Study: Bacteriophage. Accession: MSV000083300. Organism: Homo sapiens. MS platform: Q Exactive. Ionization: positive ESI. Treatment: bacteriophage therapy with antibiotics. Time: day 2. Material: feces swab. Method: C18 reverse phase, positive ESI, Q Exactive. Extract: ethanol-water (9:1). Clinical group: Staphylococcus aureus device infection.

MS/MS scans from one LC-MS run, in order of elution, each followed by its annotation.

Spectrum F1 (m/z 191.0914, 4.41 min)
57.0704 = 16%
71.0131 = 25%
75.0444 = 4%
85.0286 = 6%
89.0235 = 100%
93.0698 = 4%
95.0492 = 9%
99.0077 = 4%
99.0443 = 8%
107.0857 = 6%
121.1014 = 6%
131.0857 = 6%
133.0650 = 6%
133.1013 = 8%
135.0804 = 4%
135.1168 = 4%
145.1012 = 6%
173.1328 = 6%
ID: Likely formula C8H14O5 ([M+H]+, ion C8H15O5+). Class: Hydroxy acids and derivatives.
Assigned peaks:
57.0704 C4H9+
71.0131 C3H3O2+
75.0444 C3H7O2+
85.0286 C4H5O2+
89.0235 C3H5O3+
93.0698 C7H9+
95.0492 C6H7O+
99.0443 C5H7O2+

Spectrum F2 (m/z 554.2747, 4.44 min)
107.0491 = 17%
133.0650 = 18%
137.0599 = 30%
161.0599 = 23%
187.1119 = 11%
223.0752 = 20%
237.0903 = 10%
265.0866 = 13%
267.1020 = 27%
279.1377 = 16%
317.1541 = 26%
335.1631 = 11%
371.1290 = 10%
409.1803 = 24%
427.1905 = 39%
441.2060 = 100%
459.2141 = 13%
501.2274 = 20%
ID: Likely formula C31H36O8 ([M+NH4]+, ion C31H40NO8+).
Assigned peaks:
107.0491 C7H7O+
133.0650 C9H9O+
137.0599 C8H9O2+
161.0599 C10H9O2+
187.1119 C13H15O+
223.0752 C15H11O2+
237.0903 C16H13O2+
265.0866 C17H13O3+
267.1020 C17H15O3+
279.1377 C19H19O2+
317.1541 C22H21O2+
335.1631 C22H23O3+
409.1803 C28H25O3+
427.1905 C28H27O4+
441.2060 C29H29O4+
501.2274 C31H33O6+

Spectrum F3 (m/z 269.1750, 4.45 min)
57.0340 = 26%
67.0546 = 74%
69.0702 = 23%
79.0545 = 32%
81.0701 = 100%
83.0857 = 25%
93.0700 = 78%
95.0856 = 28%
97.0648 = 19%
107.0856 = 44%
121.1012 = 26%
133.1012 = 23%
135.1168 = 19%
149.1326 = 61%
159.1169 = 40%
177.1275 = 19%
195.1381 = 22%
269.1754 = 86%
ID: Composition C15H25O4+; not identified further.
Assigned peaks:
57.0340 C3H5O+
67.0546 C5H7+
69.0702 C5H9+
79.0545 C6H7+
81.0701 C6H9+
83.0857 C6H11+
93.0700 C7H9+
95.0856 C7H11+
97.0648 C6H9O+
107.0856 C8H11+
121.1012 C9H13+
133.1012 C10H13+
135.1168 C10H15+
149.1326 C11H17+
159.1169 C12H15+
177.1275 C12H17O+
195.1381 C12H19O2+
269.1754 C15H25O4+ precursor

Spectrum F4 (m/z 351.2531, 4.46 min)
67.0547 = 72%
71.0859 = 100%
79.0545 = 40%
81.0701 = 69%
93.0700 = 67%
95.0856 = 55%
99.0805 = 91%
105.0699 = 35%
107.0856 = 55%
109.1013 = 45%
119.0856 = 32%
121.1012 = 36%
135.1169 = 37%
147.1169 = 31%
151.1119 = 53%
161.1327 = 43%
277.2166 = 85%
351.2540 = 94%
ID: Composition C21H35O4+; not identified further.
Assigned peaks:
67.0547 C5H7+
71.0859 C5H11+
79.0545 C6H7+
81.0701 C6H9+
93.0700 C7H9+
95.0856 C7H11+
99.0805 C6H11O+
105.0699 C8H9+
107.0856 C8H11+
109.1013 C8H13+
119.0856 C9H11+
121.1012 C9H13+
135.1169 C10H15+
147.1169 C11H15+
151.1119 C10H15O+
161.1327 C12H17+
277.2166 C18H29O2+
351.2540 C21H35O4+ precursor

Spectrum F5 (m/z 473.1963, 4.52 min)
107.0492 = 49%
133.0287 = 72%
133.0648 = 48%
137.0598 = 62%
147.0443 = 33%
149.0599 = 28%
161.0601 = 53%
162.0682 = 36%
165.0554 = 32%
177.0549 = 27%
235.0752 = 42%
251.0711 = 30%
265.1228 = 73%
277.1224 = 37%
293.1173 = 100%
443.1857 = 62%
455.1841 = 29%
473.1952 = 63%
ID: Tentative composition C29H29O6+.
Assigned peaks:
107.0492 C7H7O+
133.0287 C8H5O2+
133.0648 C9H9O+
137.0598 C8H9O2+
147.0443 C9H7O2+
149.0599 C9H9O2+
161.0601 C10H9O2+
162.0682 C10H10O2+•
165.0554 C9H9O3+
177.0549 C10H9O3+
235.0752 C16H11O2+
251.0711 C16H11O3+
265.1228 C18H17O2+
277.1224 C19H17O2+
293.1173 C19H17O3+
443.1857 C28H27O5+
455.1841 C29H27O5+
473.1952 C29H29O6+ precursor

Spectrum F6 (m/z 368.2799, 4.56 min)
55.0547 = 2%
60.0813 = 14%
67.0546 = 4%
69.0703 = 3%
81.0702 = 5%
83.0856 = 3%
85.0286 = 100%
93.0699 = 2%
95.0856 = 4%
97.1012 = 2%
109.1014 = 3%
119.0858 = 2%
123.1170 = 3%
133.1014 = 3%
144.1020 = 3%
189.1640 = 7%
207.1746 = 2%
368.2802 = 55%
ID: Level 3: CAR 14:2 | C21H37NO4 | [M+H]+. The chain is known only by its carbons and double bonds.
Assigned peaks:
60.0813 C3H10N+
81.0702 C6H9+
85.0286 C4H5O2+
95.0856 C7H11+
189.1640 C14H21+
368.2802 C21H38NO4+ precursor

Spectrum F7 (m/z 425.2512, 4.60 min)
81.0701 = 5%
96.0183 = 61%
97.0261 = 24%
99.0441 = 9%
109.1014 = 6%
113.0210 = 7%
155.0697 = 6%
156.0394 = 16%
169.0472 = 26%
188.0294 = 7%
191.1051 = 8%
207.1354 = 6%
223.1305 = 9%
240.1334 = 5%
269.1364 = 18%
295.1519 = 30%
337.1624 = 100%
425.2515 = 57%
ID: Likely formula C21H38O7 ([M+Na]+, ion C21H38NaO7+).
Assigned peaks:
81.0701 C6H9+
97.0261 C3H6NaO2+
99.0441 C5H7O2+
109.1014 C8H13+
113.0210 C3H6NaO3+
155.0697 C8H11O3+
169.0472 C6H10NaO4+
191.1051 C10H16NaO2+
207.1354 C11H20NaO2+
223.1305 C11H20NaO3+
269.1364 C12H22NaO5+
295.1519 C14H24NaO5+
337.1624 C16H26NaO6+
425.2515 C21H38NaO7+ precursor

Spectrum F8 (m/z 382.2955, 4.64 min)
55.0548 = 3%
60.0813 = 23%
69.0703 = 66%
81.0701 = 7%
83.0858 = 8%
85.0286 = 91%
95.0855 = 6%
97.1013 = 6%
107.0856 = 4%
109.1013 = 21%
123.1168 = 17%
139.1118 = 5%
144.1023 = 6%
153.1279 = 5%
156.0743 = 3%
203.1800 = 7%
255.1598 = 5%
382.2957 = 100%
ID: Level 3: related to CAR 18:2, with -C3H6 (-42.0470 Da). So [M+H]+ of C22H39NO4. Probably C3H6 fewer (shorter chain); the site is not known. The scaffold is a hypothesis.
Assigned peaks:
55.0548 C4H7+
60.0813 C3H10N+
69.0703 C5H9+
81.0701 C6H9+
83.0858 C6H11+
85.0286 C4H5O2+
95.0855 C7H11+
97.1013 C7H13+
109.1013 C8H13+
123.1168 C9H15+
144.1023 C7H14NO2+
203.1800 C15H23+
382.2957 C22H40NO4+ precursor

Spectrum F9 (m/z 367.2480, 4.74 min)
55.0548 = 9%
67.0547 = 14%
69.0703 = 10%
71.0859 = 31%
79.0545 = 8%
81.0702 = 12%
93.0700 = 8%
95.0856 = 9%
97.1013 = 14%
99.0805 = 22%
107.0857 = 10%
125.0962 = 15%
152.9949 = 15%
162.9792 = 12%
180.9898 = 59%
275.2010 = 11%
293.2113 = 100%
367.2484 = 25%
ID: Composition C21H35O5+; not identified further.
Assigned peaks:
55.0548 C4H7+
67.0547 C5H7+
69.0703 C5H9+
71.0859 C5H11+
79.0545 C6H7+
81.0702 C6H9+
93.0700 C7H9+
95.0856 C7H11+
97.1013 C7H13+
99.0805 C6H11O+
107.0857 C8H11+
125.0962 C8H13O+
275.2010 C18H27O2+
293.2113 C18H29O3+
367.2484 C21H35O5+ precursor

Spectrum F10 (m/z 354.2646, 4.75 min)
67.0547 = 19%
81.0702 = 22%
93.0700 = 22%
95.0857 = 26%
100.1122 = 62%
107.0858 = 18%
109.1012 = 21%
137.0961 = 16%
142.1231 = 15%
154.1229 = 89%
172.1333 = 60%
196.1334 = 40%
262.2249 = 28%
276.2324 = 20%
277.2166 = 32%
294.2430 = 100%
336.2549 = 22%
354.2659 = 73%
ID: Composition C20H36NO4+; not identified further.
Assigned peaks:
67.0547 C5H7+
81.0702 C6H9+
93.0700 C7H9+
95.0857 C7H11+
100.1122 C6H14N+
107.0858 C8H11+
109.1012 C8H13+
137.0961 C9H13O+
142.1231 C8H16NO+
154.1229 C9H16NO+
172.1333 C9H18NO2+
196.1334 C11H18NO2+
276.2324 C18H30NO+
277.2166 C18H29O2+
294.2430 C18H32NO2+
354.2659 C20H36NO4+ precursor

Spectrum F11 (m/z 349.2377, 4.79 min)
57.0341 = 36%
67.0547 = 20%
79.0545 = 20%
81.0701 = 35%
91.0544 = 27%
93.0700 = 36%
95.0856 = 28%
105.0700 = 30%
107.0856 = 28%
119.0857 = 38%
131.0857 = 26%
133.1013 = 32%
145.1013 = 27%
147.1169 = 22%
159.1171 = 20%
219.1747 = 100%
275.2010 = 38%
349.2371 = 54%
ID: Composition C21H33O4+; not identified further.
Assigned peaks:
57.0341 C3H5O+
67.0547 C5H7+
79.0545 C6H7+
81.0701 C6H9+
91.0544 C7H7+
93.0700 C7H9+
95.0856 C7H11+
105.0700 C8H9+
107.0856 C8H11+
119.0857 C9H11+
131.0857 C10H11+
133.1013 C10H13+
145.1013 C11H13+
147.1169 C11H15+
159.1171 C12H15+
219.1747 C15H23O+
275.2010 C18H27O2+
349.2371 C21H33O4+ precursor

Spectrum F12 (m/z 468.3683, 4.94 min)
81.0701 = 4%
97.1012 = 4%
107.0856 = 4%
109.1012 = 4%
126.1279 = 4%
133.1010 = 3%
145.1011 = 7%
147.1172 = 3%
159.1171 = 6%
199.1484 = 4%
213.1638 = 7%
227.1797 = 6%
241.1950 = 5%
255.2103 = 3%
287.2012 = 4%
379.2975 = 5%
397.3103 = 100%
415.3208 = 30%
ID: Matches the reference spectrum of trihydroxycholestanoic acid. Formula C27H46O5, ion [M+NH4]+, structure C1(O)CCC2(C)C(C1)CC(O)C1C2CC(O)C2(C)C(C(C)CCCC(C)C(=O)O)CCC12. (Steroids and steroid derivatives).
Assigned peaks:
81.0701 C6H9+
97.1012 C7H13+
107.0856 C8H11+
109.1012 C8H13+
133.1010 C10H13+
145.1011 C11H13+
147.1172 C11H15+
159.1171 C12H15+
199.1484 C15H19+
213.1638 C16H21+
227.1797 C17H23+
241.1950 C18H25+
255.2103 C19H27+
397.3103 C27H41O2+
415.3208 C27H43O3+

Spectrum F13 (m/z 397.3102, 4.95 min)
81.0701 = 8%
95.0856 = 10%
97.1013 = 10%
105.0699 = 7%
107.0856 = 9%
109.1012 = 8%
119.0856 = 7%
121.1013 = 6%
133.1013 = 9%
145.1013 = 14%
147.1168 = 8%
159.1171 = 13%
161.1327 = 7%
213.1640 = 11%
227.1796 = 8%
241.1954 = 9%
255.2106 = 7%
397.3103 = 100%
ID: Composition C27H41O2+; not identified further. Class: Steroids and steroid derivatives. Possibly an in-source product of F12.
Assigned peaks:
81.0701 C6H9+
95.0856 C7H11+
97.1013 C7H13+
105.0699 C8H9+
107.0856 C8H11+
109.1012 C8H13+
119.0856 C9H11+
121.1013 C9H13+
133.1013 C10H13+
145.1013 C11H13+
147.1168 C11H15+
159.1171 C12H15+
161.1327 C12H17+
213.1640 C16H21+
227.1796 C17H23+
241.1954 C18H25+
255.2106 C19H27+
397.3103 C27H41O2+ precursor

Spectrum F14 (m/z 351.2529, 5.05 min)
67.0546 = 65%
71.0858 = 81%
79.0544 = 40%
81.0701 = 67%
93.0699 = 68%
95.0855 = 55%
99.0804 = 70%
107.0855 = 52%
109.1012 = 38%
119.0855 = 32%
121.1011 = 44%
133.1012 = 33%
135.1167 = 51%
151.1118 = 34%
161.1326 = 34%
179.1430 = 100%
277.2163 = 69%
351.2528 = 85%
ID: Composition C21H35O4+; not identified further.
Assigned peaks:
67.0546 C5H7+
71.0858 C5H11+
79.0544 C6H7+
81.0701 C6H9+
93.0699 C7H9+
95.0855 C7H11+
99.0804 C6H11O+
107.0855 C8H11+
109.1012 C8H13+
119.0855 C9H11+
121.1011 C9H13+
133.1012 C10H13+
135.1167 C10H15+
151.1118 C10H15O+
161.1326 C12H17+
179.1430 C12H19O+
277.2163 C18H29O2+
351.2528 C21H35O4+ precursor

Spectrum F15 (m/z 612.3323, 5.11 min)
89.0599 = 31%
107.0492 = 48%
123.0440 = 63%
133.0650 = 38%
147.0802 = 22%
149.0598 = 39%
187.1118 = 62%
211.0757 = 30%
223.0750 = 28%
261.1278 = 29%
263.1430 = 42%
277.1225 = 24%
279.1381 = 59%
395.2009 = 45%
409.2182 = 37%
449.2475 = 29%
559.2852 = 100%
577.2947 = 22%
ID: Likely formula C38H42O6 ([M+NH4]+, ion C38H46NO6+).
Assigned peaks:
107.0492 C7H7O+
123.0440 C7H7O2+
133.0650 C9H9O+
147.0802 C10H11O+
149.0598 C9H9O2+
187.1118 C13H15O+
211.0757 C14H11O2+
223.0750 C15H11O2+
261.1278 C19H17O+
263.1430 C19H19O+
277.1225 C19H17O2+
279.1381 C19H19O2+
395.2009 C28H27O2+
449.2475 C32H33O2+
559.2852 C38H39O4+
577.2947 C38H41O5+

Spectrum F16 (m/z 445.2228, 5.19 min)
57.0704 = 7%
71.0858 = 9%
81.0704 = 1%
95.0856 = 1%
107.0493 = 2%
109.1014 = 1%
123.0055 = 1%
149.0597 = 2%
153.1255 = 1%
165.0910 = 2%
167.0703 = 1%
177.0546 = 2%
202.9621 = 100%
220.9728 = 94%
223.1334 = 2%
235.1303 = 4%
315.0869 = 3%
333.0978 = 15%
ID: [M+Na]+ of C20H38O7S: Docusate, CCCCC(CC)COC(=O)CC(C(=O)OCC(CC)CCCC)S(=O)(=O)O. Class: Fatty Acyls.
Ranked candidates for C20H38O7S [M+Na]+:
Docusate, CCCCC(CC)COC(=O)CC(C(=O)OCC(CC)CCCC)S(=O)(=O)O: 0.90
other: 0.10
Assigned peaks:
57.0704 C4H9+ (piece *CCCC)
71.0858 C5H11+
202.9621 C4H4NaO6S+
220.9728 C4H6NaO7S+
235.1303 C12H20NaO3+
333.0978 C12H22NaO7S+

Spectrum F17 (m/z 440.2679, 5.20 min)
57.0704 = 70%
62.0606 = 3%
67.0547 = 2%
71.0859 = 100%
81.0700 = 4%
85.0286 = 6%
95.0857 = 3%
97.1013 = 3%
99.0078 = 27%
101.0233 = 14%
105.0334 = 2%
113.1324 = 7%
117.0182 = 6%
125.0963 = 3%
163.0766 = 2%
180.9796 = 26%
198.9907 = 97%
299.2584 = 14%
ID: [M+NH4]+ of Docusate (C20H38O7S); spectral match. C(CC)(CCCC)COC(=O)C(CC(=O)OCC(CC)CCCC)S(=O)(=O)O. Belongs to Fatty Acyls.
Assigned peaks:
57.0704 C4H9+ (piece *CCCC)
71.0859 C5H11+
99.0078 C4H3O3+
101.0233 C4H5O3+
117.0182 C4H5O4+
180.9796 C4H5O6S+
198.9907 C4H7O7S+

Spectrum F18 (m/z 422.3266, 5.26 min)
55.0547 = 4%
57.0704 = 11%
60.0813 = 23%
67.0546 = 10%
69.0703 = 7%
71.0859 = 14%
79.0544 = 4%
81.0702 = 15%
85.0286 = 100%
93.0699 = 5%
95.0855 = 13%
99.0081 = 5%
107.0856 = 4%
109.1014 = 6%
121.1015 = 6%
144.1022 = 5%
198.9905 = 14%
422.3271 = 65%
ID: Composition C25H44NO4+; not identified further. Class: Fatty Acyls.
Assigned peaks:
57.0704 C4H9+
60.0813 C3H10N+
67.0546 C5H7+
69.0703 C5H9+
71.0859 C5H11+
79.0544 C6H7+
81.0702 C6H9+
85.0286 C4H5O2+
93.0699 C7H9+
95.0855 C7H11+
99.0081 C4H3O3+
109.1014 C8H13+
121.1015 C9H13+
144.1022 C7H14NO2+
422.3271 C25H44NO4+ precursor

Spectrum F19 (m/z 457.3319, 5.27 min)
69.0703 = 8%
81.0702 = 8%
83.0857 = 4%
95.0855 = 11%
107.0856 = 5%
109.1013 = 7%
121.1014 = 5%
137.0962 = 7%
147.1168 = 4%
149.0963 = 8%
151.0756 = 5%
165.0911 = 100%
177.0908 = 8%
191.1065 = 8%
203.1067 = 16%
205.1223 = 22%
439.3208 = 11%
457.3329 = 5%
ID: Composition C29H45O4+; not identified further. Class: Prenol lipids.
Assigned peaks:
69.0703 C5H9+
81.0702 C6H9+
83.0857 C6H11+
95.0855 C7H11+
107.0856 C8H11+
109.1013 C8H13+
121.1014 C9H13+
137.0962 C9H13O+
147.1168 C11H15+
149.0963 C10H13O+
151.0756 C9H11O2+
165.0911 C10H13O2+
177.0908 C11H13O2+
191.1065 C12H15O2+
203.1067 C13H15O2+
205.1223 C13H17O2+
439.3208 C29H43O3+
457.3329 C29H45O4+ precursor

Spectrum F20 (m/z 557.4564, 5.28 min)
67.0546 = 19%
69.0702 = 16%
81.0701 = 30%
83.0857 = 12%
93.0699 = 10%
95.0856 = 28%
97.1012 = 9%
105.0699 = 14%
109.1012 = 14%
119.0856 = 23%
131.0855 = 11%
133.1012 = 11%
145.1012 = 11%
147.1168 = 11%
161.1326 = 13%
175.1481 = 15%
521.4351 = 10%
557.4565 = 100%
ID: Composition C36H61O4+; not identified further. Class: Fatty Acyls.
Assigned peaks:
67.0546 C5H7+
69.0702 C5H9+
81.0701 C6H9+
83.0857 C6H11+
93.0699 C7H9+
95.0856 C7H11+
97.1012 C7H13+
105.0699 C8H9+
109.1012 C8H13+
119.0856 C9H11+
131.0855 C10H11+
133.1012 C10H13+
145.1012 C11H13+
147.1168 C11H15+
161.1326 C12H17+
175.1481 C13H19+
521.4351 C36H57O2+
557.4565 C36H61O4+ precursor

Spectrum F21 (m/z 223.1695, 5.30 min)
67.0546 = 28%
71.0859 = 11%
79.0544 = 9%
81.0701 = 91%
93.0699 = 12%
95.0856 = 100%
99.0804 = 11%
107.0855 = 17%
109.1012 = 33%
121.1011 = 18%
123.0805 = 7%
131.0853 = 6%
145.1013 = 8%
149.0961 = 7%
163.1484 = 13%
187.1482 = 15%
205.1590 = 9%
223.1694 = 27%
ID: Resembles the [M+H-H2O]+ spectrum of FA 20:2;O (m/z 307.2632); the precursor differs by -C6H12. Ion formula C14H23O2+. Treat the relationship as a lead only.
Assigned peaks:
67.0546 C5H7+
71.0859 C5H11+
79.0544 C6H7+
81.0701 C6H9+
93.0699 C7H9+
95.0856 C7H11+
99.0804 C6H11O+
107.0855 C8H11+
109.1012 C8H13+
121.1011 C9H13+
123.0805 C8H11O+
145.1013 C11H13+
149.0961 C10H13O+
163.1484 C12H19+
187.1482 C14H19+
205.1590 C14H21O+
223.1694 C14H23O2+ precursor

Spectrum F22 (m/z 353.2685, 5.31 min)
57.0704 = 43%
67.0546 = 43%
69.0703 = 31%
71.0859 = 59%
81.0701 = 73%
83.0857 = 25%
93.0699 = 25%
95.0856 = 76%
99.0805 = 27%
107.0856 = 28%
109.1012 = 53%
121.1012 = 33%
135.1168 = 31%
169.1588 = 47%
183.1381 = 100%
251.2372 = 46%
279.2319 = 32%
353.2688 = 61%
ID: Composition C21H37O4+; not identified further.
Assigned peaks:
57.0704 C4H9+
67.0546 C5H7+
69.0703 C5H9+
71.0859 C5H11+
81.0701 C6H9+
83.0857 C6H11+
93.0699 C7H9+
95.0856 C7H11+
99.0805 C6H11O+
107.0856 C8H11+
109.1012 C8H13+
121.1012 C9H13+
135.1168 C10H15+
169.1588 C11H21O+
183.1381 C11H19O2+
251.2372 C17H31O+
279.2319 C18H31O2+
353.2688 C21H37O4+ precursor

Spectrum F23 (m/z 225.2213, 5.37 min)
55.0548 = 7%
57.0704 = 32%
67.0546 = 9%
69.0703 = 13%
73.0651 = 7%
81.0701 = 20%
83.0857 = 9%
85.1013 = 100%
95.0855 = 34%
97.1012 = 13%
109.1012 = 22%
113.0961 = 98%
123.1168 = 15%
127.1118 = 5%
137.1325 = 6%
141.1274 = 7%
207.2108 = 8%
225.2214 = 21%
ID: Composition C15H29O+; not identified further.
Assigned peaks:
55.0548 C4H7+
57.0704 C4H9+
67.0546 C5H7+
69.0703 C5H9+
73.0651 C4H9O+
81.0701 C6H9+
83.0857 C6H11+
85.1013 C6H13+
95.0855 C7H11+
97.1012 C7H13+
109.1012 C8H13+
113.0961 C7H13O+
123.1168 C9H15+
127.1118 C8H15O+
137.1325 C10H17+
141.1274 C9H17O+
207.2108 C15H27+
225.2214 C15H29O+ precursor

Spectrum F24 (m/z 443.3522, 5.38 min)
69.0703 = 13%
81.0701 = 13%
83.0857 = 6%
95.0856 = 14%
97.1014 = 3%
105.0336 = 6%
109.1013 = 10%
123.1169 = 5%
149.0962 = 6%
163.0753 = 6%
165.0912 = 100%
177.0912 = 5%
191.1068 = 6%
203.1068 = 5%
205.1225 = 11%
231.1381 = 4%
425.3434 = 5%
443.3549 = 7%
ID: Composition C29H47O3+; not identified further. Class: Prenol lipids.
Assigned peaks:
69.0703 C5H9+
81.0701 C6H9+
83.0857 C6H11+
95.0856 C7H11+
105.0336 C7H5O+
109.1013 C8H13+
123.1169 C9H15+
149.0962 C10H13O+
163.0753 C10H11O2+
165.0912 C10H13O2+
177.0912 C11H13O2+
191.1068 C12H15O2+
203.1068 C13H15O2+
205.1225 C13H17O2+
443.3549 C29H47O3+ precursor

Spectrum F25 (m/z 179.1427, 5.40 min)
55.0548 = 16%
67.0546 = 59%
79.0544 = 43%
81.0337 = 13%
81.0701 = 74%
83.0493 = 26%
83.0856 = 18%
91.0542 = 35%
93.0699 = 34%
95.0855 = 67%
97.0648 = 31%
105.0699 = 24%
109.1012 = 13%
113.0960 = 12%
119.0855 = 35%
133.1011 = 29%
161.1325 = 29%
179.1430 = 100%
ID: Composition C12H19O+; not identified further.
Assigned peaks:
55.0548 C4H7+
67.0546 C5H7+
79.0544 C6H7+
81.0337 C5H5O+
81.0701 C6H9+
83.0493 C5H7O+
83.0856 C6H11+
91.0542 C7H7+
93.0699 C7H9+
95.0855 C7H11+
97.0648 C6H9O+
105.0699 C8H9+
109.1012 C8H13+
113.0960 C7H13O+
119.0855 C9H11+
133.1011 C10H13+
161.1325 C12H17+
179.1430 C12H19O+ precursor

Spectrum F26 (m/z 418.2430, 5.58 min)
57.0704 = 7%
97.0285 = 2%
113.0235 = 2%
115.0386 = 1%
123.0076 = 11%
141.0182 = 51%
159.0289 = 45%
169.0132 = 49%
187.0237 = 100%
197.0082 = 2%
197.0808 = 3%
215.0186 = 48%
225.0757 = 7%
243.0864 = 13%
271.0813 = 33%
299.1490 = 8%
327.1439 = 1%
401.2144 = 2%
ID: Likely formula C20H32O8 ([M+NH4]+, ion C20H36NO8+). Class: Carboxylic acids and derivatives.
Assigned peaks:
57.0704 C4H9+
141.0182 C6H5O4+
159.0289 C6H7O5+
169.0132 C7H5O5+
187.0237 C7H7O6+
215.0186 C8H7O7+
225.0757 C11H13O5+
243.0864 C11H15O6+
299.1490 C15H23O6+

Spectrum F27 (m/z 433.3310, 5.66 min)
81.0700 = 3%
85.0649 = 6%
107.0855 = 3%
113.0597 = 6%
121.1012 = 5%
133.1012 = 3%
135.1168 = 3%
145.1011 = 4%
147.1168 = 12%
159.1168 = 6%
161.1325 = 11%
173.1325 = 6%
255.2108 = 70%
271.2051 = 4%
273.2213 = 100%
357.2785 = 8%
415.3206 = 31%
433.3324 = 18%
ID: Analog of Tigogenin (CC1CCC2(OC1)OC1CC3C4CCC5CC(O)CCC5(C)C4CCC3(C)C1C2C); mass difference +15.9949, +O. Likely C27H44O4, observed as [M+H]+. Probably an extra oxygen (hydroxylated or oxidized form); the site is not known. The scaffold is a hypothesis.
Assigned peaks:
81.0700 C6H9+
85.0649 C5H9O+
107.0855 C8H11+
121.1012 C9H13+
133.1012 C10H13+
135.1168 C10H15+
145.1011 C11H13+
147.1168 C11H15+
159.1168 C12H15+
161.1325 C12H17+
173.1325 C13H17+
255.2108 C19H27+
271.2051 C19H27O+
273.2213 C19H29O+
433.3324 C27H45O4+ precursor

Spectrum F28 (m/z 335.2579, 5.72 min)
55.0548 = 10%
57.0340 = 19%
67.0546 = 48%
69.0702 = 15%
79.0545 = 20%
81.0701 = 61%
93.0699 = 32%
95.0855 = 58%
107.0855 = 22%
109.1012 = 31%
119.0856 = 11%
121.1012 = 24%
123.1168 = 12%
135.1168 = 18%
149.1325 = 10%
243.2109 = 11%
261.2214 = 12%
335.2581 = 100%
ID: Composition C21H35O3+; not identified further.
Assigned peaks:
55.0548 C4H7+
57.0340 C3H5O+
67.0546 C5H7+
69.0702 C5H9+
79.0545 C6H7+
81.0701 C6H9+
93.0699 C7H9+
95.0855 C7H11+
107.0855 C8H11+
109.1012 C8H13+
119.0856 C9H11+
121.1012 C9H13+
123.1168 C9H15+
135.1168 C10H15+
149.1325 C11H17+
243.2109 C18H27+
261.2214 C18H29O+
335.2581 C21H35O3+ precursor

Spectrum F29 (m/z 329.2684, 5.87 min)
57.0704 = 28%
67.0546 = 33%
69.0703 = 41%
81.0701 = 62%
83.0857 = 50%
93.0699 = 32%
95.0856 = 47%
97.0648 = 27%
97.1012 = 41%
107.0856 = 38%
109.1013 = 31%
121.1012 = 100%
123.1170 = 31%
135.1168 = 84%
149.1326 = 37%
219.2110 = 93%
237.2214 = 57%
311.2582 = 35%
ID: Likely formula C19H36O4 ([M+H]+, ion C19H37O4+). Class: Glycerolipids.
Assigned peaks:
57.0704 C4H9+
67.0546 C5H7+
69.0703 C5H9+
81.0701 C6H9+
83.0857 C6H11+
93.0699 C7H9+
95.0856 C7H11+
97.0648 C6H9O+
97.1012 C7H13+
107.0856 C8H11+
109.1013 C8H13+
121.1012 C9H13+
123.1170 C9H15+
135.1168 C10H15+
149.1326 C11H17+
219.2110 C16H27+
237.2214 C16H29O+
311.2582 C19H35O3+
